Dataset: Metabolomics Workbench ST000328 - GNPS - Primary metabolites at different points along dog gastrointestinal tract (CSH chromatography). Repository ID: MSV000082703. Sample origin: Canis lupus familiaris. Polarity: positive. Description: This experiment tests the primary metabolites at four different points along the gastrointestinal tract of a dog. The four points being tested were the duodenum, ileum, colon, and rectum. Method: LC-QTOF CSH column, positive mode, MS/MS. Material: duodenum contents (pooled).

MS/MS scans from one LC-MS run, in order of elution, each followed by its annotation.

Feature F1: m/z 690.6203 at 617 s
84.0812:27 85.1020:87[C6H13+] 107.0847:25 109.1003:66[C8H13+] 123.1142:35 147.1180:107 149.1285:73 151.1496:48 161.1284:159 165.1489:26 179.1855:36 187.1385:44 203.1795:61[C15H23+] 205.1898:95 215.1748:56 242.2301:25 243.2073:121 247.2384:35 259.2419:70[C19H31+] 259.2740:51 261.2535:38 287.2798:29 323.2707:20 369.3505:999[C27H45+] 369.9348:23 370.3588:47 398.3037:25 427.2146:33
Annotation: cholesteryl ester; CE 20:4; C47H76O2; [M+NH4]+.

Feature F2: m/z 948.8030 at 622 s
81.0681:57 91.0547:43[C7H7+] 95.0849:43[C7H11+] 107.0852:58[C8H11+] 119.0845:95 123.1156:95 131.0868:73 133.0974:54 135.1194:41 171.1165:44[C13H15+] 187.1537:39 189.1582:96 203.1790:260[C15H23+] 227.1777:64 259.2407:51[C19H31+] 269.2226:349 287.2346:143 288.2220:57 341.3049:304[C21H41O3+] 361.2729:163[C23H37O3+] 363.2985:51 603.5267:206 627.5362:999[C41H71O4+] 627.6882:48 628.5415:73 647.4983:158 931.7846:119 948.8034:312[C61H106NO6+ (precursor)]
Annotation: triacylglycerol; TG 58:8; C61H102O6; [M+NH4]+.

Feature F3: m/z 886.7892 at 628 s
51.9259:59 95.0848:267[C7H11+] 141.1367:69 142.0249:62 167.1509:76 184.8302:67 185.9652:61 186.8202:65 263.2338:124 337.2730:85[C21H37O3+] 430.9183:112 445.7333:80 546.8153:96 563.5339:246 565.5145:198 575.4935:59 587.4817:62 589.5204:999[C38H69O4+] 590.5128:143[C37H68NO4+] 599.4917:629[C38H65NO4+•] 599.5897:113 600.4619:90 613.5423:78[C37H73O6+] 614.2421:61 617.5211:103 748.1013:71 851.7407:84 869.7555:130[C56H101O6+]
Annotation: The ion is C56H104NO6+.

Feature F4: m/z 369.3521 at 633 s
41.0386:115[C3H5+] 43.0546:141[C3H7+] 55.0517:613 57.0706:161[C4H9+] 67.0544:169[C5H7+] 69.0699:545[C5H9+] 71.0882:113 81.0706:617[C6H9+] 83.0859:322[C6H11+] 91.0522:174 95.0846:782[C7H11+] 97.1015:506[C7H13+] 105.0673:293 107.0826:105 109.1018:771[C8H13+] 121.1008:342[C9H13+] 133.0977:339 135.1163:383[C10H15+] 147.1148:274 149.1322:125[C11H17+] 161.1320:999[C12H17+] 161.1916:119 175.1415:109 201.1686:254 203.1758:156 215.1776:114 243.2023:171 369.3509:176[C27H45+ (precursor)]
Annotation: The ion is C27H45+. Class: Steroids and steroid derivatives.

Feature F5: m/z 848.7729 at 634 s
81.0723:39 111.1108:30 245.2291:33 263.2343:36 547.4764:81 549.4899:119[C35H65O4+] 551.5049:549[C35H67O4+] 552.5043:34 563.5506:26 575.5027:999[C37H67O4+] 576.5071:54 577.5151:103 580.8010:20 603.5360:99[C39H71O4+] 831.7237:20
Annotation: Level 3: TG 50:2 | C53H98O6 | [M+NH4]+. Only the total of carbons and double bonds is known.

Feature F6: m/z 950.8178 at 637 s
45.0465:160 69.0460:62 117.0680:107 117.0990:36 125.0950:115 137.1326:38 147.1164:52[C11H15+] 151.1524:41 203.1784:167[C15H23+] 263.2365:50[C18H31O+] 269.2254:57[C20H29+] 285.2085:57 287.2352:174 289.2492:109 341.3066:86[C21H41O3+] 362.9144:37 413.1832:45 603.5481:67[C43H71O+] 627.5330:244[C41H71O4+] 629.5499:999[C41H73O4+] 629.6830:58 630.5785:76 639.4527:47 649.5154:507[C43H69O4+] 649.6474:41[C43H85O3+] 915.7880:118 933.7862:310[C61H105O6+] 950.8116:421[C61H108NO6+ (precursor)]
Annotation: Level 3: TG 58:7 | C61H104O6 | [M+NH4]+.

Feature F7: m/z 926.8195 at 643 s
81.0698:184[C6H9+] 91.0526:112 95.0870:77 97.1024:79 105.0618:82 123.1102:92 287.2396:122 289.2550:208 337.2796:97 339.2773:330 341.3165:189 371.2986:83 489.5688:78 577.5273:178 580.5391:101 599.5189:84 603.5339:999[C39H71O4+] 605.5458:140 616.5649:83[C40H74NO3+] 625.5217:903[C41H69O4+] 625.6306:82[C44H81O+] 627.5312:127[C41H71O4+] 629.5541:971[C41H73O4+] 653.5510:116[C43H73O4+] 863.5656:82 891.7597:216 909.7864:536[C59H105O6+] 926.8198:607[C59H108NO6+ (precursor)]
Annotation: The ion is C59H108NO6+. Class: Glycerolipids.

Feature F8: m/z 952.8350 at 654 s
107.0816:81 192.1765:245 201.1648:284[C15H21+] 221.1805:96 295.2425:118[C22H31+] 295.2904:82 297.2551:205 305.3669:82 313.2580:213 315.2726:238 317.9504:122 603.5356:999[C39H71O4+] 605.5304:163[C42H69O2+] 629.0932:87 629.5465:205 631.5544:394[C40H73NO4+•] 632.5750:150[C44H74NO+] 651.5469:718[C39H73NO6+•] 652.2344:106 652.5392:145[C43H72O4+•] 653.5178:159[C42H69O5+] 653.6100:180[C41H81O5+] 655.5610:515 671.5663:108 707.7503:195 747.6423:109 935.8294:761[C61H109NO5+•] 952.8405:459[C61H110NO6+ (precursor)]
Annotation: The ion is C61H110NO6+. Class: Glycerolipids.

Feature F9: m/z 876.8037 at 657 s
265.2479:20 575.5037:402[C37H67O4+] 576.5145:38 577.5209:999[C37H69O4+] 577.7322:22 578.5229:55 579.5342:236[C37H71O4+] 580.5360:23 603.5321:652[C39H71O4+] 603.8575:21 604.5388:51 605.5486:41[C39H73O4+] 876.8026:31[C55H106NO6+ (precursor)]
Annotation: Level 3: TG 52:2 | C55H102O6 | [M+NH4]+.

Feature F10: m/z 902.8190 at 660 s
121.0992:50 245.2252:38 263.2314:52 279.2252:22 319.2721:22 601.5214:999[C39H69O4+] 602.5187:22 603.5328:862[C39H71O4+] 603.7551:27 604.5233:46 605.5496:484[C39H73O4+] 606.5524:70 630.5617:20 885.7876:66[C57H105O6+] 902.8247:160[C57H108NO6+ (precursor)]
Annotation: [M+NH4]+ of TG 54:3, C57H104O6 (rule-based lipid annotation).

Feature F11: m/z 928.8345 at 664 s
45.0442:249 139.1132:195 179.1760:92 265.2642:127 266.0869:134 289.2838:184 339.2814:148 363.1863:90 416.8648:85 421.0982:154 599.5039:166[C39H67O4+] 601.5104:263[C38H67NO4+•] 603.5253:570[C38H69NO4+•] 605.5493:380[C39H73O4+] 606.5347:211 609.5529:96 627.5397:999 629.5463:582 629.6109:159 631.5557:635[C40H73NO4+•] 631.6445:140 632.4537:100 632.5956:172[C41H78NO3+] 638.6514:164 911.7589:105 911.8295:190[C59H109NO5+•] 913.2766:99 928.8470:541
Annotation: The ion is C59H110NO6+.

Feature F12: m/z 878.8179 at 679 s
85.1013:41[C6H13+] 101.8965:23 412.8430:33 532.4854:26 577.5175:999[C37H69O4+] 577.6911:34 578.0074:20 578.4301:22 578.5123:68[C36H68NO4+] 578.5687:36 579.5359:863[C37H71O4+] 579.7500:21 580.5389:38 596.4003:24 605.5464:604 605.7739:36 607.0034:35 661.5851:22 804.7759:27 861.8428:43
Annotation: triacylglycerol; TG 52:1; C55H104O6; [M+NH4]+.

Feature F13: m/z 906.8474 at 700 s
123.1166:100[C9H15+] 165.0058:21 206.0051:21 252.7561:22 267.2677:49[C18H35O+] 284.2906:27 294.9611:58 339.6667:24 341.2966:29 362.9228:22 362.9656:23 430.8920:49 551.5105:35 577.5128:20 579.5302:35 605.5524:999[C39H73O4+] 605.7673:28 606.5443:45[C38H72NO4+] 607.5637:487[C39H75O4+] 608.5482:21 633.5988:43
Annotation: [M+NH4]+ of TG 54:1, C57H108O6 (rule-based lipid annotation).

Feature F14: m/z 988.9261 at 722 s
263.2432:94 267.2671:57[C18H35O+] 311.3172:28 317.8572:63 453.4264:32 575.4864:163 577.5044:81 603.5323:999[C39H71O4+] 603.7499:43 604.5498:53[C35H74NO6+] 604.6276:40 607.5430:36 631.5801:26 687.6307:730[C45H83O4+] 687.8484:42 689.6468:68[C45H85O4+] 689.6951:57 689.9360:30 690.7158:34 691.6658:746 691.9608:85 694.0791:28 715.6694:151 716.6555:40[C46H86NO4+] 717.6556:37 771.2299:41 971.8989:28 988.9318:306[C63H122NO6+ (precursor)]
Annotation: [M+NH4]+ of TG 60:2, C63H118O6 (rule-based lipid annotation). Only the total of carbons and double bonds is known.

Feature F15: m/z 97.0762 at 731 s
42.0346:496[C2H4N+] 42.0704:71 56.0496:999[C3H6N+] 70.0749:67 87.0567:92
Annotation: The ion is C5H9N2+.
